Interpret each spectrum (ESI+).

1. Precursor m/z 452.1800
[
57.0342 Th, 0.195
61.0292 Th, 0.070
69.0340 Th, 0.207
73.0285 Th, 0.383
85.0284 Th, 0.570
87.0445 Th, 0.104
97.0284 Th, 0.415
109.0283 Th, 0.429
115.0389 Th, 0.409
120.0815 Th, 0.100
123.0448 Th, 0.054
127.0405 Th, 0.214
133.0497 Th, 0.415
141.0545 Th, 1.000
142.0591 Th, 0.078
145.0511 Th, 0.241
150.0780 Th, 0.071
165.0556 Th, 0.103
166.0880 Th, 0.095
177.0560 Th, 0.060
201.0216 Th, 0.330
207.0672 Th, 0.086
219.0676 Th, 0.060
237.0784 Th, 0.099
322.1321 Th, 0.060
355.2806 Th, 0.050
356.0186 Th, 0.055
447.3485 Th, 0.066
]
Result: Ion formula C18H30NO12+; adduct and structure open. Retention 0.4 min.
Annotated peaks: m/z 165.0556 C9H9O3+ | m/z 141.0545 C7H9O3+ | m/z 133.0497 C5H9O4+ | m/z 123.0448 C7H7O2+ | m/z 115.0389 C5H7O3+ | m/z 109.0283 C6H5O2+ | m/z 97.0284 C5H5O2+ | m/z 87.0445 C4H7O2+ | m/z 85.0284 C4H5O2+ | m/z 73.0285 C3H5O2+ | m/z 69.0340 C4H5O+ | m/z 61.0292 C2H5O2+ | m/z 57.0342 C3H5O+

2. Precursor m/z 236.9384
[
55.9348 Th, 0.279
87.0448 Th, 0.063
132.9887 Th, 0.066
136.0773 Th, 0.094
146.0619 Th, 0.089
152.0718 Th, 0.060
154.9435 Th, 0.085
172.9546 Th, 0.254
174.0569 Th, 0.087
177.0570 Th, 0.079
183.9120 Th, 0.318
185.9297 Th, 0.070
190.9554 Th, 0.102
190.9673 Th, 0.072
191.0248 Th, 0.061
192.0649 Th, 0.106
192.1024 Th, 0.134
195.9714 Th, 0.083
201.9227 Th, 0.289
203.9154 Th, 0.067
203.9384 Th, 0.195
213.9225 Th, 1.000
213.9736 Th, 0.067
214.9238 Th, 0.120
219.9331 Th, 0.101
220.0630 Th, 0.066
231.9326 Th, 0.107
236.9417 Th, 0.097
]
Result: No annotation. Retention 0.5 min.

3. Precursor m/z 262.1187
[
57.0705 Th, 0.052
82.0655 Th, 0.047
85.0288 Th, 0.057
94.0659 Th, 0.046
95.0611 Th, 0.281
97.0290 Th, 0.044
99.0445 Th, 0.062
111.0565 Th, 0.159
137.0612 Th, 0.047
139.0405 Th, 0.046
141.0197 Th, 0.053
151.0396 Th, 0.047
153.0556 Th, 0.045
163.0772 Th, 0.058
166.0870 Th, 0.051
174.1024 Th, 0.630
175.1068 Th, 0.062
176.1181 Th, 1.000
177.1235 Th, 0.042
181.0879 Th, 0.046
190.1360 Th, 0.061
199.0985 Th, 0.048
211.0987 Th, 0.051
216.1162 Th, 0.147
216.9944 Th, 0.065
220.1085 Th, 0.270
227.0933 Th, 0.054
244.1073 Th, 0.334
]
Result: C13H16N3O3+; most likely C13H15N3O3 as [M+H]+. No structure assigned. Class: Carboxylic acids and derivatives. Retention 0.5 min.
Annotated peaks: m/z 244.1073 C13H14N3O2+ | m/z 220.1085 C11H14N3O2+ | m/z 176.1181 C10H14N3+ | m/z 174.1024 C10H12N3+ | m/z 166.0870 C9H12NO2+ | m/z 153.0556 C8H9O3+ | m/z 151.0396 C8H7O3+ | m/z 111.0565 C5H7N2O+ | m/z 99.0445 C5H7O2+ | m/z 97.0290 C5H5O2+ | m/z 95.0611 C5H7N2+ | m/z 94.0659 C6H8N+ | m/z 85.0288 C4H5O2+ | m/z 82.0655 C5H8N+ | m/z 57.0705 C4H9+

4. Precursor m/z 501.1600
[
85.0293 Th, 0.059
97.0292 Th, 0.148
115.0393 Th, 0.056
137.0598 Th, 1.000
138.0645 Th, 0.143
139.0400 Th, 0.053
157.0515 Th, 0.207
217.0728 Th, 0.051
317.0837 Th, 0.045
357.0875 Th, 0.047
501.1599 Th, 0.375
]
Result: C20H30NaO13+; most likely C20H30O13 as [M+Na]+. No structure assigned. Retention 0.6 min.
Annotated peaks: m/z 501.1599 precursor | m/z 317.0837 C11H18NaO9+ | m/z 139.0400 C7H7O3+ | m/z 137.0598 C8H9O2+ | m/z 115.0393 C5H7O3+ | m/z 97.0292 C5H5O2+ | m/z 85.0293 C4H5O2+

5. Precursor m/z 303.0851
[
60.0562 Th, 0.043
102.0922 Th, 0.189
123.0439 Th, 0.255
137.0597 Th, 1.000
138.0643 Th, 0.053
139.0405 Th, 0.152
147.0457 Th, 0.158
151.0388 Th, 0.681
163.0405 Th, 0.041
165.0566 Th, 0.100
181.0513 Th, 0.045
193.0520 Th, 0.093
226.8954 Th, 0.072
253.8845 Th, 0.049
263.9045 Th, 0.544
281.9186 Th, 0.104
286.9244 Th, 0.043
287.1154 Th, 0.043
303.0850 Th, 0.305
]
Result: C16H15O6+; most likely C16H14O6 as [M+H]+. No structure assigned. Retention 0.7 min.
Annotated peaks: m/z 303.0850 precursor | m/z 151.0388 C8H7O3+ | m/z 137.0597 C8H9O2+ | m/z 123.0439 C7H7O2+

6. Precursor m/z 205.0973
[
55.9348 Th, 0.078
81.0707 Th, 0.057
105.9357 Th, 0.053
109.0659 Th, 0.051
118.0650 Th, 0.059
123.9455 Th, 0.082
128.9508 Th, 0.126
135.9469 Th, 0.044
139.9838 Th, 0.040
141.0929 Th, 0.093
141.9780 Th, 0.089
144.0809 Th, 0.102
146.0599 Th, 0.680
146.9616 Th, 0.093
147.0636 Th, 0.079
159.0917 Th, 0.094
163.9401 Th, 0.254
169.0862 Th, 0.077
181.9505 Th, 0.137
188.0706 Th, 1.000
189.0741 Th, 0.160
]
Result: C11H13N2O2+; most likely C11H12N2O2 as [M+H]+. No structure assigned. Retention 0.8 min.
Annotated peaks: m/z 188.0706 C11H10NO2+ | m/z 159.0917 C10H11N2+ | m/z 146.0599 C9H8NO+ | m/z 144.0809 C10H10N+ | m/z 118.0650 C8H8N+ | m/z 109.0659 C7H9O+ | m/z 81.0707 C6H9+
Candidates for C11H12N2O2 [M+H]+, with the chance of each: Tryptophan, NC(Cc1c[nH]c2ccccc12)C(=O)O, p=26% | 2-(1H-indol-3-ylmethylamino)acetic acid, O=C(O)CNCc1c[nH]c2ccccc12, p=16% | not listed, p=58%

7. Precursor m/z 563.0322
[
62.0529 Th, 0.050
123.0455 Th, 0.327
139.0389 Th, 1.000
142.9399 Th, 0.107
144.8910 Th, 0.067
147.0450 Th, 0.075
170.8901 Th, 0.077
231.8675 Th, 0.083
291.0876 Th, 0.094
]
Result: No confident match or formula. Retention 1.0 min.

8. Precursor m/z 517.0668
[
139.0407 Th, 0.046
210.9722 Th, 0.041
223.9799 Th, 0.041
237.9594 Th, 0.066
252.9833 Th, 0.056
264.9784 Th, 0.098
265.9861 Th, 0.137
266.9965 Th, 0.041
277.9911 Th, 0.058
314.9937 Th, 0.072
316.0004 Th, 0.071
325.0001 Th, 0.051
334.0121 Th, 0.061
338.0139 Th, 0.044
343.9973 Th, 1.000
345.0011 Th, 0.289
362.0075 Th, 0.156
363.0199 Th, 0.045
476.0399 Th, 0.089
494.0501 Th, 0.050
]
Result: Unknown. Retention 1.1 min.

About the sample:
Species: Homo sapiens
Mass spectrometer: Q Exactive
Study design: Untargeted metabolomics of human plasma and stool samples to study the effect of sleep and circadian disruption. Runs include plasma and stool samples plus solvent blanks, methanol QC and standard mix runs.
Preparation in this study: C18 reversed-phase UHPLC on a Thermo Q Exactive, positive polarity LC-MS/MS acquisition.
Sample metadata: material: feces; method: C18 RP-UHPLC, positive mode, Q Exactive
Project: ONR HumanStudy
Keywords: Sleep
MassIVE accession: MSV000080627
